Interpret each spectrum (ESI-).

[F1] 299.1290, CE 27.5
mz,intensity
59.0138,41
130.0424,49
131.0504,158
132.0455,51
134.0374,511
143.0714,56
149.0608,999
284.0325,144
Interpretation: Composition C18H19O4-; not identified further. (p = 1.00).
Peak assignments: 59.0138 C2H3O2- | 131.0504 C9H7O- | 134.0374 C8H6O2-• | 143.0714 C7H11O3- | 149.0608 C9H9O2-

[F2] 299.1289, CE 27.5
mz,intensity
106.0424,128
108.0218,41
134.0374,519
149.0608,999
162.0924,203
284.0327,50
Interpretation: Composition C18H19O4-; not identified further. (p = 1.00).
Peak assignments: 106.0424 C7H6O-• | 134.0374 C8H6O2-• | 149.0608 C9H9O2-

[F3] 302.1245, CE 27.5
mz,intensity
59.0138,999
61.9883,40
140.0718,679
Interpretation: Composition C13H20NO7-; not identified further. (p = 0.98).
Peak assignments: 59.0138 C2H3O2- | 140.0718 C7H10NO2-

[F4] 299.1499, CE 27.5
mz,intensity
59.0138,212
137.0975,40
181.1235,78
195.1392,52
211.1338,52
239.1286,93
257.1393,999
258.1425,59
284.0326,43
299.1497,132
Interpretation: Likely formula C15H24O6 ([M-H]-, ion C15H23O6-). (p = 0.96).
Peak assignments: 59.0138 C2H3O2- | 137.0975 C9H13O- | 181.1235 C11H17O2- | 195.1392 C12H19O2- | 211.1338 C12H19O3- | 257.1393 C13H21O5- | 299.1497 precursor
Chance of each structure for C15H24O6 [M-H]-: CC(=O)OC1CCC(=O)COC1(C)CCCC(C)C(=O)O (24%) | not listed (76%)

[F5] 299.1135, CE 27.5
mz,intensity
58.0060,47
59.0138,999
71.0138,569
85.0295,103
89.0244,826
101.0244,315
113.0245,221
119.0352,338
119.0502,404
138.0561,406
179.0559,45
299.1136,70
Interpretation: [M-H]- of Salidroside (C14H20O7); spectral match. OCC1OC(OCCc2ccc(O)cc2)C(O)C(O)C1O Isomers are not excluded. (Organic oxygen compounds / Organooxygen compounds).
Peak assignments: 59.0138 C2H3O2- | 71.0138 C3H3O2- | 85.0295 C4H5O2- | 89.0244 C3H5O3- | 101.0244 C4H5O3- | 113.0245 C5H5O3- | 119.0352 C4H7O4- | 119.0502 C8H7O- | 299.1136 precursor

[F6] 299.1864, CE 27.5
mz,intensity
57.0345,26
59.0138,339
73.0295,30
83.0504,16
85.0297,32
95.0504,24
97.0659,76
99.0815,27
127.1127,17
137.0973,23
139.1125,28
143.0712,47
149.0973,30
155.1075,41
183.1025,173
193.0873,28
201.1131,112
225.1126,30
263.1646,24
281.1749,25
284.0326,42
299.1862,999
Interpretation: Composition C16H27O5-; not identified further. Class: Fatty Acyls. (p = 1.00).
Peak assignments: 57.0345 C3H5O- | 59.0138 C2H3O2- | 73.0295 C3H5O2- | 83.0504 C5H7O- | 85.0297 C4H5O2- | 95.0504 C6H7O- | 97.0659 C6H9O- | 99.0815 C6H11O- | 127.1127 C8H15O- | 137.0973 C9H13O- | 139.1125 C9H15O- | 143.0712 C7H11O3- | 149.0973 C10H13O- | 155.1075 C9H15O2- | 183.1025 C10H15O3- | 201.1131 C10H17O4- | 299.1862 precursor

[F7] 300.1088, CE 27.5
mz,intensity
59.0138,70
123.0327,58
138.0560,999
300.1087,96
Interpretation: Level 3: related to the [M-H]- ion of 2-(3-hydroxy-5-methoxyphenoxy)-6-(hydroxymethyl)oxane-3,4,5-triol, COc1cc(O)cc(OC2OC(CO)C(O)C(O)C2O)c1, with +HN -O (-0.9840 Da). 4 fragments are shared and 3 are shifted. Ion C13H18NO7-, neutral C13H19NO7. Likely change: O replaced by NH (such as acid to amide). The formula is firmer than the structure.
Peak assignments: 59.0138 C2H3O2- | 138.0560 C7H8NO2- | 300.1087 precursor

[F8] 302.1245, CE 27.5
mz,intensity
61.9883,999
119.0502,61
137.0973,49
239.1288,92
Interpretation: Tentative composition C13H20NO7-. (p = 0.86).
Peak assignments: 119.0502 C8H7O- | 137.0973 C9H13O-

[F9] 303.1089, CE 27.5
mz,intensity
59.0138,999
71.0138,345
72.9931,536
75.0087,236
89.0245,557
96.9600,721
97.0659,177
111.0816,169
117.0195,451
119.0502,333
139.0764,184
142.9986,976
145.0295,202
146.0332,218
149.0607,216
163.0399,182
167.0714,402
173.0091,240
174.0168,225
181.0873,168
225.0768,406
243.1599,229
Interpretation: Composition C13H19O8-; not identified further. (p = 0.98).
Peak assignments: 59.0138 C2H3O2- | 71.0138 C3H3O2- | 72.9931 C2HO3- | 75.0087 C2H3O3- | 89.0245 C3H5O3- | 97.0659 C6H9O- | 111.0816 C7H11O- | 117.0195 C4H5O4- | 119.0502 C8H7O- | 139.0764 C8H11O2- | 142.9986 C5H3O5- | 145.0295 C9H5O2- | 149.0607 C9H9O2- | 163.0399 C9H7O3- | 167.0714 C9H11O3- | 173.0091 C6H5O6- | 174.0168 C6H6O6-• | 181.0873 C10H13O3- | 225.0768 C11H13O5-

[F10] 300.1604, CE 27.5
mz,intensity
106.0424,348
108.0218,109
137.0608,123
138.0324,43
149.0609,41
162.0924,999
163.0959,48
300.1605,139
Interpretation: Tentative composition C18H22NO3-. (p = 0.86).
Peak assignments: 106.0424 C7H6O-• | 108.0218 C6H4O2-• | 137.0608 C8H9O2- | 149.0609 C9H9O2- | 162.0924 C10H12NO- | 300.1605 precursor

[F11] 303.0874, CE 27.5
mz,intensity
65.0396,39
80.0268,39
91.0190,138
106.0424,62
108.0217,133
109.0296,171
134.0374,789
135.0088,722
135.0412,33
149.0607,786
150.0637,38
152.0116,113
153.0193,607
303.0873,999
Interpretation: Composition C16H15O6-; not identified further. (p = 0.99).
Peak assignments: 65.0396 C5H5- | 108.0217 C6H4O2-• | 109.0296 C6H5O2- | 134.0374 C8H6O2-• | 149.0607 C9H9O2- | 152.0116 C7H4O4-• | 153.0193 C7H5O4- | 303.0873 precursor

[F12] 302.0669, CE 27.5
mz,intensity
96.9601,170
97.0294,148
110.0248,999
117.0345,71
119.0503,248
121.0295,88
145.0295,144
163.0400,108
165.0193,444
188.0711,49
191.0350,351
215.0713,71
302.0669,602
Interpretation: Composition C15H12NO6-; not identified further. (p = 0.97).
Peak assignments: 97.0294 C5H5O2- | 110.0248 C5H4NO2- | 117.0345 C8H5O- | 119.0503 C8H7O- | 121.0295 C7H5O2- | 145.0295 C9H5O2- | 163.0400 C9H7O3- | 165.0193 C8H5O4- | 191.0350 C10H7O4- | 215.0713 C13H11O3- | 302.0669 precursor

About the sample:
Source given for the study: Sedum alfredii
Acquired on: Q Exactive
Study: Reference metabolome of Sedum alfredii, several tissues, redundant spectra removed
